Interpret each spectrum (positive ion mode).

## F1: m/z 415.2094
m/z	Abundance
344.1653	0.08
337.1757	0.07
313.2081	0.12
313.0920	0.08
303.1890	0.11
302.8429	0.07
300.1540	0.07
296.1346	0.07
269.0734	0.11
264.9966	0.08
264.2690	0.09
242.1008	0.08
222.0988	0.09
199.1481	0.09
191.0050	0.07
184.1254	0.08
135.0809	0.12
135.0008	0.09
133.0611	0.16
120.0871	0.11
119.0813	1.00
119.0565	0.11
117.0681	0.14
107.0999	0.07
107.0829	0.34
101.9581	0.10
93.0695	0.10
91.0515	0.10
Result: C22H32NaO6+; most likely C22H32O6 as [M+Na]+. No structure assigned. Elutes at 6.0 min.
Chance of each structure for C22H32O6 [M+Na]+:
  CC(=O)OCC(=CC(=O)O)CCC1C(C=O)=CC(O)C2C(C)(C)CCCC12C (0.43)
  other (0.57)
Peaks:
  93.0695 C7H9+
  133.0611 C7H10NaO+
  135.0809 C9H11O+
  199.1481 C15H19+

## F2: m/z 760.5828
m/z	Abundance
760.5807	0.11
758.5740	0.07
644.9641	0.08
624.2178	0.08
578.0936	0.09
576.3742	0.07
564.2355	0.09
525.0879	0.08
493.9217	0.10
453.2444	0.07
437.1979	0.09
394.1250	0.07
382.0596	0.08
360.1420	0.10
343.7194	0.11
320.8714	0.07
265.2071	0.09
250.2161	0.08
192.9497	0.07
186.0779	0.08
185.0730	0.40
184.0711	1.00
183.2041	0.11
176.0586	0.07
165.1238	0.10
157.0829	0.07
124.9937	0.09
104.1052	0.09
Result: Lipid: PC 34:1 (C42H82NO8P, [M+H]+). Elutes at 6.3 min.
Peaks:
  250.2161 C16H28NO+

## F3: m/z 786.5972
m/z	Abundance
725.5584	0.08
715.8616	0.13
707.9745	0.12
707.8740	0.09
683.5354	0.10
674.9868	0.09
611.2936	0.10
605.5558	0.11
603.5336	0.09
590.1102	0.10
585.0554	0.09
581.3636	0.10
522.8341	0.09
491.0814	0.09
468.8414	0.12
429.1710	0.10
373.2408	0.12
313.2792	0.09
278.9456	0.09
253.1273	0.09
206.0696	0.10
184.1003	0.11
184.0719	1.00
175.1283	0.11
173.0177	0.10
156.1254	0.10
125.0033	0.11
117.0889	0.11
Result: Level 3: PC 36:2 | C44H84NO8P | [M+H]+. Elutes at 6.4 min.
Peaks:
  603.5336 C39H71O4+
  605.5558 C36H78O4P+
  683.5354 C40H76O6P+

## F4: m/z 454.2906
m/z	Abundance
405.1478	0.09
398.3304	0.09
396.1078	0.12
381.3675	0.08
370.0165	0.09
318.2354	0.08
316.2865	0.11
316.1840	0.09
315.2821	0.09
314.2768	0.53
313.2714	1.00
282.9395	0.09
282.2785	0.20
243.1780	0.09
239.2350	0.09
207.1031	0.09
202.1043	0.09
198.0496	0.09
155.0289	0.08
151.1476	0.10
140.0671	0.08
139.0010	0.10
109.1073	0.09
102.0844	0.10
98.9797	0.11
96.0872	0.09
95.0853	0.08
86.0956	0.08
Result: Fragments are those of a lysophosphatidylethanolamine. Mass fits LPE 16:0, C21H44NO7P, as [M+H]+. Elutes at 6.7 min.
Peaks:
  95.0853 C7H11+
  151.1476 C11H19+
  239.2350 C16H31O+
  282.2785 C18H36NO+
  313.2714 C19H37O3+

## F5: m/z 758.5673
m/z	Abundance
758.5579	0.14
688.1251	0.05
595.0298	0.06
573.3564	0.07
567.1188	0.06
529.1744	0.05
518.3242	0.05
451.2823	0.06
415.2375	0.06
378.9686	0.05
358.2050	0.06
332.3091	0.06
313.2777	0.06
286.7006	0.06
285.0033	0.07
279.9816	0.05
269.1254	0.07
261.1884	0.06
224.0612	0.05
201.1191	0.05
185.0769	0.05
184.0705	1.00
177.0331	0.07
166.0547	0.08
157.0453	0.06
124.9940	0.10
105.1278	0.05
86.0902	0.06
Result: Level 3: PC 34:2 | C42H80NO8P | [M+H]+. Elutes at 6.7 min.
Peaks:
  451.2823 C22H44O7P+
  518.3242 C26H49NO7P+
  573.3564 C30H54O8P+
  758.5579 C42H81NO8P+ precursor

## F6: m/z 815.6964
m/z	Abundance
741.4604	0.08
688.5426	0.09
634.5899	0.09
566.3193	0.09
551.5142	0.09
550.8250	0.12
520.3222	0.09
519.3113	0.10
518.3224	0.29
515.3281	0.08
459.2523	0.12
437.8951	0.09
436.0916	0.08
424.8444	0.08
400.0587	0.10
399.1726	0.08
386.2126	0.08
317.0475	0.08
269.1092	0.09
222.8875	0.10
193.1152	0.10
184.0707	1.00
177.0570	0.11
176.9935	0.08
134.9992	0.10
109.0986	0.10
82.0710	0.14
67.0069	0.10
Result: sphingomyelin; SM 42:1;O2; C47H95N2O6P; [M+H]+. Elutes at 6.8 min.
Peaks:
  176.9935 C5H6O5P+
  551.5142 C34H67N2O3+

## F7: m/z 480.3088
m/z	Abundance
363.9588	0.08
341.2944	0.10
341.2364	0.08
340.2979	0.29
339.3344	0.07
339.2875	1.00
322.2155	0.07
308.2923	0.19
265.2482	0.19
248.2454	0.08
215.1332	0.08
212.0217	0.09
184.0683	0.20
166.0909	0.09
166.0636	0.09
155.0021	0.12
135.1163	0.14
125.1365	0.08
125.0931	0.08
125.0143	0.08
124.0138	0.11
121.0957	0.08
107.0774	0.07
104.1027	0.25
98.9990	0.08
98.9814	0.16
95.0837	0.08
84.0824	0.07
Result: The ion is C23H47NO7P+. Class: Glycerophospholipids. Elutes at 6.9 min.
Peaks:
  135.1163 C10H15+
  308.2923 C20H38NO+
  322.2155 C15H33NO4P+
  339.2875 C21H39O3+

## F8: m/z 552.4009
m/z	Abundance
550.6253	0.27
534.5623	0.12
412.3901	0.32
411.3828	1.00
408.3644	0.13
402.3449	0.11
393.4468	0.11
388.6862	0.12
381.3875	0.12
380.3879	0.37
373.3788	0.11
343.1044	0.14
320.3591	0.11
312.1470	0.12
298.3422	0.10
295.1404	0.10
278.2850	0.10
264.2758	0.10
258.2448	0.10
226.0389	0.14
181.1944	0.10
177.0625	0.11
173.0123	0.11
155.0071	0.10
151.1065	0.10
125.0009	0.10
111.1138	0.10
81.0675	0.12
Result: Level 3: LPE 23:0 | C28H58NO7P | [M+H]+. Elutes at 9.3 min.
Peaks:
  181.1944 C13H25+
  278.2850 C19H36N+
  373.3788 C27H49+
  380.3879 C25H50NO+
  411.3828 C26H51O3+

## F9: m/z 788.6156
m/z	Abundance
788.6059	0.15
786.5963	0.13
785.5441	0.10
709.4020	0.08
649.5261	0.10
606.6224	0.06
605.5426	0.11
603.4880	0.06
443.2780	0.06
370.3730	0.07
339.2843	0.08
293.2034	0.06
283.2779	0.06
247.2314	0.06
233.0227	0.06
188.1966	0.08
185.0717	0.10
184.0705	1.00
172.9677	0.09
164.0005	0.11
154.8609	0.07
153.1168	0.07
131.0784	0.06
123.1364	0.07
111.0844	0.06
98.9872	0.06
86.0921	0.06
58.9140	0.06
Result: phosphatidylcholine; PC 36:1; C44H86NO8P; [M+H]+. Elutes at 11.2 min.

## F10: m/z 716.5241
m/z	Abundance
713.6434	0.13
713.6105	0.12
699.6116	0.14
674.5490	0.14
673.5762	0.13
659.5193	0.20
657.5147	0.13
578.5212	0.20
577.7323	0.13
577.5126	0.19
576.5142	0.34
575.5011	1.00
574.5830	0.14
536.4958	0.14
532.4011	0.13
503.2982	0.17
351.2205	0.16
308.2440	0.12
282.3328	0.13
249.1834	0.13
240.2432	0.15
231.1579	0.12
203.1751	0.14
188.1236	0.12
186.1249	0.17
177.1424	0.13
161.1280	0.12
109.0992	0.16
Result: Lipid: PE 34:2 (C39H74NO8P, [M+H]+). Elutes at 11.9 min.
Peaks:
  231.1579 C12H23O4+
  249.1834 C16H25O2+
  308.2440 C15H34NO5+
  575.5011 C37H67O4+

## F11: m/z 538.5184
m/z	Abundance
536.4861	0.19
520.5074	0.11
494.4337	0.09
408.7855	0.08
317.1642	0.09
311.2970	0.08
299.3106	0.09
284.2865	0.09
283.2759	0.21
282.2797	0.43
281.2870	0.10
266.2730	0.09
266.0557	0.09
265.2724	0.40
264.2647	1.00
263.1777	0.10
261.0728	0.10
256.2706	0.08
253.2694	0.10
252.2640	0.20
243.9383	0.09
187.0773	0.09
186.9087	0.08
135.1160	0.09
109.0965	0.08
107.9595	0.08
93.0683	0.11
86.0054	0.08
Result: Head-group and chain ions give ceramide: Cer 18:1;O2/16:0, C34H67NO3, [M+H]+. Elutes at 12.6 min.
Peaks:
  93.0683 C7H9+
  135.1160 C10H15+
  282.2797 C18H36NO+
  520.5074 C34H66NO2+ (loss of H2O)

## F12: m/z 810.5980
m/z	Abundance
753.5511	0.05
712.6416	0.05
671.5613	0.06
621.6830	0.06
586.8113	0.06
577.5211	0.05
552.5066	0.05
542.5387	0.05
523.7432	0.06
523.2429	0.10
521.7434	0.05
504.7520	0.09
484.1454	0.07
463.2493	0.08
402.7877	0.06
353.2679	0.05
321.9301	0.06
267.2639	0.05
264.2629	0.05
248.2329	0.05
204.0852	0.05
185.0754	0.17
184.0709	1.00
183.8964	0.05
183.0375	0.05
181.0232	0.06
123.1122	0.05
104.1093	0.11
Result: Level 3: PC 38:4 | C46H84NO8P | [M+H]+. Elutes at 13.4 min.
Peaks:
  204.0852 C8H14NO5+
  353.2679 C21H37O4+
  671.5613 C43H75O5+

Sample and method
Source given for the study: Homo sapiens
Acquired on: maXis
Preparation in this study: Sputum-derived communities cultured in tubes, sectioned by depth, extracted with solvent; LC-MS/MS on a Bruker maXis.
Material: sputum culture section
Treatment: tobramycin
Project: 3D WinCF Tubes
Keywords: cystic fibrosis
